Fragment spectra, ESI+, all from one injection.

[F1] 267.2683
very strong [>50%] at m/z 57.0702 [C4H9+] 71.0856 [C5H11+].
strong [20-50%] at m/z 67.0544 [C5H7+] 81.0699 [C6H9+] 85.1011 [C6H13+] 95.0856 [C7H11+].
medium [5-20%] at m/z 55.0546 [C4H7+] 69.0700 [C5H9+] 83.0855 [C6H11+] 97.1013 [C7H13+] 109.1012 [C8H13+] 123.1168 [C9H15+].
weak [<5%] at m/z 53.0026 58.0735 111.1166.
Interpretation: Composition C18H35O+; not identified further. Likely class: Fatty Acyls. It comes off at 779 s.

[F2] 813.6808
very strong [>50%] at m/z 86.0964 [C5H12N+] 184.0734 [C5H15NO4P+].
strong [20-50%] at m/z 124.9999 [C2H6O4P+].
medium [5-20%] at m/z 60.0811 [C3H10N+] 71.0730 185.0770.
weak [<5%] at m/z 87.0998 98.9842 [H4O4P+] 104.1068.
Interpretation: Fragments are those of a sphingomyelin. Mass fits SM 42:2;O2, C47H93N2O6P, as [M+H]+. It comes off at 778 s.

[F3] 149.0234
very strong [>50%] at m/z 65.0388 [C5H5+ loss of C3O3] 149.0235 [C8H5O3+ precursor].
strong [20-50%] at m/z 67.9351.
medium [5-20%] at m/z 50.0155 [C4H2+•] 51.9403 53.0026 [C3HO+ loss of C5H4O2] 91.0540 108.9041 121.0284 [C7H5O2+ loss of CO].
weak [<5%] at m/z 51.0233 56.9652 65.0027 66.0420 73.0293 96.0793 111.0438.
Interpretation: Composition C8H5O3+; not identified further. It comes off at 793 s.

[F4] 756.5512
very strong [>50%] at m/z 184.0734 [C5H15NO4P+].
strong [20-50%] at m/z 86.0965 [C5H12N+] 124.9999 [C2H6O4P+].
medium [5-20%] at m/z 60.0811 [C3H10N+] 71.0730 98.9846 [H4O4P+].
weak [<5%] at m/z 756.5499 [C42H79NO8P+ precursor].
Interpretation: Level 3: PC 34:3 | C42H78NO8P | [M+H]+. It comes off at 801 s.

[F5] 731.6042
very strong [>50%] at m/z 184.0734 [C5H15NO4P+].
strong [20-50%] at m/z 86.0964 [C5H12N+] 124.9999 [C2H6O4P+].
medium [5-20%] at m/z 60.0811 [C3H10N+] 71.0731 98.9842 [H4O4P+].
weak [<5%] at m/z 87.0998 104.1070 [C5H14NO+] 185.0771 731.6096 [C41H84N2O6P+ precursor].
Interpretation: Lipid: SM 36:1;O2 (C41H83N2O6P, [M+H]+). Sum composition; the individual chains are not resolved. It comes off at 778 s.

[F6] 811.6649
very strong [>50%] at m/z 86.0964 [C5H12N+] 184.0734 [C5H15NO4P+].
strong [20-50%] at m/z 124.9999 [C2H6O4P+].
medium [5-20%] at m/z 60.0811 [C3H10N+] 71.0730 98.9842 [H4O4P+] 185.0771.
weak [<5%] at m/z 87.0998 104.1070.
Interpretation: [M+H]+ of SM 42:3;O2, C47H91N2O6P (rule-based lipid annotation). It comes off at 778 s.

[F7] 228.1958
very strong [>50%] at m/z 51.0234 [C4H3+] 55.0546 [C4H7+] 56.9651 57.0702 [C4H9+] 67.0544 [C5H7+] 81.0699 [C6H9+] 95.0492 [C6H7O+] 95.0855 [C7H11+] 175.1481 [C13H19+ loss of 2 H2O + NH3].
strong [20-50%] at m/z 53.0026 [C3HO+] 53.0390 [C4H5+] 59.9306 69.0700 [C5H9+] 83.0855 [C6H11+] 97.1013 [C7H13+] 109.1013 [C8H13+] 141.0006 172.0427.
Interpretation: Composition C13H26NO2+; not identified further. It comes off at 800 s.

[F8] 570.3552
very strong [>50%] at m/z 104.1071 [C5H14NO+] 184.0735 [C5H15NO4P+].
strong [20-50%] at m/z 60.0811 [C3H10N+] 71.0731 86.0964 [C5H12N+] 98.9842 [H4O4P+] 570.3559 [C30H53NO7P+ precursor].
medium [5-20%] at m/z 56.0499 [C3H6N+] 124.9998 [C2H6O4P+].
weak [<5%] at m/z 58.0654 [C3H8N+] 67.0544 79.0544 91.0541 105.1103 185.0771.
Interpretation: Fragments are those of a lysophosphatidylcholine. Mass fits LPC 22:5, C30H52NO7P, as [M+H]+. The chain is known only by its carbons and double bonds. It comes off at 794 s.

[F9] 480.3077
very strong [>50%] at m/z 339.2894 [C21H39O3+].
strong [20-50%] at m/z 55.0547 [C4H7+] 69.0701 [C5H9+].
medium [5-20%] at m/z 57.0338 [C3H5O+] 57.0702 [C4H9+] 67.0546 [C5H7+] 81.0699 [C6H9+] 83.0854 [C6H11+] 91.9204 91.9262 95.0855 [C7H11+] 97.1011 [C7H13+] 340.2928 480.3093 [C23H47NO7P+ precursor].
weak [<5%] at m/z 93.0700 107.0856 [C8H11+] 121.1012 [C9H13+] 308.2923.
Interpretation: [M+H]+ of LPE 18:1, C23H46NO7P (rule-based lipid annotation). Double-bond position and branching are not determined. It comes off at 776 s.

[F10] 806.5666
very strong [>50%] at m/z 86.0964 [C5H12N+] 184.0734 [C5H15NO4P+].
strong [20-50%] at m/z 124.9999 [C2H6O4P+].
medium [5-20%] at m/z 60.0811 [C3H10N+] 71.0730 98.9841 [H4O4P+] 806.5653 [C46H81NO8P+ precursor].
weak [<5%] at m/z 67.0544 81.0699 95.0856 104.1071 [C5H14NO+] 146.9814 185.0769.
Interpretation: Lipid PC 38:6 (C46H80NO8P, [M+H]+); chains and positions are not fixed. It comes off at 795 s.

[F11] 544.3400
very strong [>50%] at m/z 104.1070 [C5H14NO+] 184.0735 [C5H15NO4P+].
strong [20-50%] at m/z 60.0811 [C3H10N+] 71.0731 86.0964 [C5H12N+] 544.3403 [C28H51NO7P+ precursor].
medium [5-20%] at m/z 56.0498 [C3H6N+] 91.0542 [C7H7+] 98.9843 [H4O4P+] 105.1105 124.9999 [C2H6O4P+].
weak [<5%] at m/z 55.0547 58.0654 67.0545 79.0542.
Interpretation: LPC 20:4, C28H50NO7P, [M+H]+; lysophosphatidylcholine by its class-specific fragments. It comes off at 779 s.

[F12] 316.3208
very strong [>50%] at m/z 316.3210 [C19H42NO2+ precursor].
strong [20-50%] at m/z 57.0702 [C4H9+] 70.0652 88.0757 106.0863.
medium [5-20%] at m/z 71.0856 [C5H11+] 85.1013 [C6H13+].
weak [<5%] at m/z 53.0025 55.0546 [C4H7+] 72.0893.
Interpretation: Composition C19H42NO2+; not identified further. It comes off at 791 s.

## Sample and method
Organism or sample type: Homo sapiens
MS platform: Q Exactive
Study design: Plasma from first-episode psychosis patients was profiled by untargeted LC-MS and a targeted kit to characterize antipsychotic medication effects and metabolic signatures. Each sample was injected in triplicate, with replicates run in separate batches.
Material: plasma
Clinical group: first episode psychosis
Project: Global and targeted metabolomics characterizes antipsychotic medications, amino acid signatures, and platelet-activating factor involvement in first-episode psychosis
